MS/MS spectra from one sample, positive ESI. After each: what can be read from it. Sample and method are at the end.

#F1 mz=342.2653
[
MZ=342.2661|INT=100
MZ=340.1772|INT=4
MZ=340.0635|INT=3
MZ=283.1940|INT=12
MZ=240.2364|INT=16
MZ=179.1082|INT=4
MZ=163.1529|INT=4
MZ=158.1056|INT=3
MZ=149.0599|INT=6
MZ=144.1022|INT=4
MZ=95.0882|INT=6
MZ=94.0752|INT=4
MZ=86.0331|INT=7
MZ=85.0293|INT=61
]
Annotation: acylcarnitine; CAR 12:1; C19H35NO4; [M+H]+. Eluted at 3.9 min.

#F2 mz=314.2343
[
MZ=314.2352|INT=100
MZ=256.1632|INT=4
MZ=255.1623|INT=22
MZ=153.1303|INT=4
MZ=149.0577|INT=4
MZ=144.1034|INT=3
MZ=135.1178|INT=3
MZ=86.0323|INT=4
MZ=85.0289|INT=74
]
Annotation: [M+H]+ of CAR 10:1, C17H31NO4 (rule-based lipid annotation). Eluted at 3.4 min.

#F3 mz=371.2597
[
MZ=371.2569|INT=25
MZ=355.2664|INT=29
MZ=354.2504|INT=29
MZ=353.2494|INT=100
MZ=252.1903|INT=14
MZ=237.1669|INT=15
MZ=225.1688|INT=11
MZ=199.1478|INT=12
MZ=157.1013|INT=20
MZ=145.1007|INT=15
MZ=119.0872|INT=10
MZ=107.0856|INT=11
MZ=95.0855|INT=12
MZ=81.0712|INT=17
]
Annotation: C24H35O3+; most likely C24H38O5 as [M+H-2H2O]+. No structure assigned. Estimated probability 0.91. Eluted at 3.9 min.

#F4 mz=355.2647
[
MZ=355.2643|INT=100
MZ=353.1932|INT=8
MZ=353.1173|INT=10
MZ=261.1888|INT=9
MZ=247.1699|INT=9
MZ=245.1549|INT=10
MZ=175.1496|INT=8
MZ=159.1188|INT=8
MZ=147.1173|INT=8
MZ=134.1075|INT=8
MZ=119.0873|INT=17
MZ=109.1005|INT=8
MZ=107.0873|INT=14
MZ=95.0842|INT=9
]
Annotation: Composition C24H35O2+; not identified further. May be an in-source fragment. Estimated probability 1.00. Eluted at 4.0 min.

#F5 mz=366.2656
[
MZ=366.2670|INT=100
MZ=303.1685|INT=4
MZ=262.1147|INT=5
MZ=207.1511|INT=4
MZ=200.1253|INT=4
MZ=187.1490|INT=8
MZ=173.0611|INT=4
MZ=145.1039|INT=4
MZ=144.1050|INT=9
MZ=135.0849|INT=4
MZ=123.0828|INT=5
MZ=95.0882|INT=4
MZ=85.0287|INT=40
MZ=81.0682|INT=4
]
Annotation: Composition C21H36NO4+; not identified further. Estimated probability 0.93. Eluted at 3.9 min.

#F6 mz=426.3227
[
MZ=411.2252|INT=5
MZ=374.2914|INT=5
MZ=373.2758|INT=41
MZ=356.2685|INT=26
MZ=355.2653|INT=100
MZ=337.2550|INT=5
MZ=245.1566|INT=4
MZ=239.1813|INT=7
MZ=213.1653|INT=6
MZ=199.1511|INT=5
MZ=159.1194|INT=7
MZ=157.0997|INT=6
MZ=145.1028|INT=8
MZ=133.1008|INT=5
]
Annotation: [M+NH4]+ of C24H40O5. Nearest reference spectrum cholic acid, CC(CCC(=O)O)C1CCC2C3C(O)CC4CC(O)CCC4(C)C3CC(O)C12C; the fit is partial, so an isomer is as likely. Eluted at 4.0 min.

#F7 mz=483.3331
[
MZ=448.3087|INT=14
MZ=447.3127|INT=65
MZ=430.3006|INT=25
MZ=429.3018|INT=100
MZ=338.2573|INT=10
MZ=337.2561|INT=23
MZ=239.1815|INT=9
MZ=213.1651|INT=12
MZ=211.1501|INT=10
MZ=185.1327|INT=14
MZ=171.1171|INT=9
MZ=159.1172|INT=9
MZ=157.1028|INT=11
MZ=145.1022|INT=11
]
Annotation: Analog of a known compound (CC(CCC(=O)OCCCO)C1CCC2C3C(O)CC4CC(O)CCC4(C)C3CC(O)C12C); mass difference +15.9949, +O. That gives C27H46O7 ([M+H]+). The link is tentative. Eluted at 3.7 min.

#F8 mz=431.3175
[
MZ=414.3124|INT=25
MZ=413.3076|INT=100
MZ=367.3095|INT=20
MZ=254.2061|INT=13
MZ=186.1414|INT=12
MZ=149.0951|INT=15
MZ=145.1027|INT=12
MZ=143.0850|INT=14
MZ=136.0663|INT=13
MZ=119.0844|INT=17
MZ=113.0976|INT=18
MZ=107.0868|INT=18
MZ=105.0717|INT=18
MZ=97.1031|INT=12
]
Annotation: Composition C27H43O4+; not identified further. Estimated probability 0.96. Eluted at 4.2 min.

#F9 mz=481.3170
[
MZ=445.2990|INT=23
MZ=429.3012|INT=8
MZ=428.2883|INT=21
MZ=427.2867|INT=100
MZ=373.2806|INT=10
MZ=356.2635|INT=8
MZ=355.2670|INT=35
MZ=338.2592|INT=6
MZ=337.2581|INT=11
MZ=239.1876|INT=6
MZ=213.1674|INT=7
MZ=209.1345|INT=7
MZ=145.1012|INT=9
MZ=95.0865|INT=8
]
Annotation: C27H45O7+ fits the precursor and fragments; [M+H]+ of C27H44O7. Structure not assigned. Eluted at 4.2 min.

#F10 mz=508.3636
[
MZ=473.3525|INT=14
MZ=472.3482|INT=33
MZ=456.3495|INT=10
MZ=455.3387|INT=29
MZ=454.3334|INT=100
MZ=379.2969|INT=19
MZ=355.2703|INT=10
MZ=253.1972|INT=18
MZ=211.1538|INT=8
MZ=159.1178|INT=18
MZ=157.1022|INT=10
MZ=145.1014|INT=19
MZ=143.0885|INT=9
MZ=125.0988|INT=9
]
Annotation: C29H50NO6+; most likely C29H49NO6 as [M+H]+. No structure assigned. Estimated probability 0.91. Eluted at 4.3 min.
Chance of each structure for C29H49NO6 [M+H]+: 0.07 CC(CCCC(C)C1CCC2C3C(O)CC4CC(O)CCC4(C)C3CC(O)C12C)C(=O)NCC(=O)O (in silico) | 0.03 CC(CCCC(C)C1C(O)CC2C3C(O)CC4CC(O)CCC4(C)C3CCC21C)C(=O)NCC(=O)O (in silico) | 0.90 other

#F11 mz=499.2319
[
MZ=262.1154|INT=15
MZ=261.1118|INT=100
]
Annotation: Composition C26H36NaO8+; not identified further. Estimated probability 0.94. Eluted at 3.5 min.

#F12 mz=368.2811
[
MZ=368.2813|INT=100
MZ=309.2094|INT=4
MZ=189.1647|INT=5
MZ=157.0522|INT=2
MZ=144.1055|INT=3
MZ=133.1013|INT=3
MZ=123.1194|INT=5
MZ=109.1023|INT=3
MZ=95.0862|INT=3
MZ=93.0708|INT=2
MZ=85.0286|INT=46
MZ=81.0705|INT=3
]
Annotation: Composition C21H38NO4+; not identified further. Estimated probability 1.00. Eluted at 4.1 min.

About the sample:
Organism or sample type: Homo sapiens
Instrument: maXis
Sample metadata: material: stool; extract: ethanol extraction; recent antibiotic use: <1 month; clinical group: rotavirus vaccine responder
Study: CMI - UVA Fecal Metabolomics 10.11.2018
Keywords: CMI, GNPS, Fecal, Metabolomics
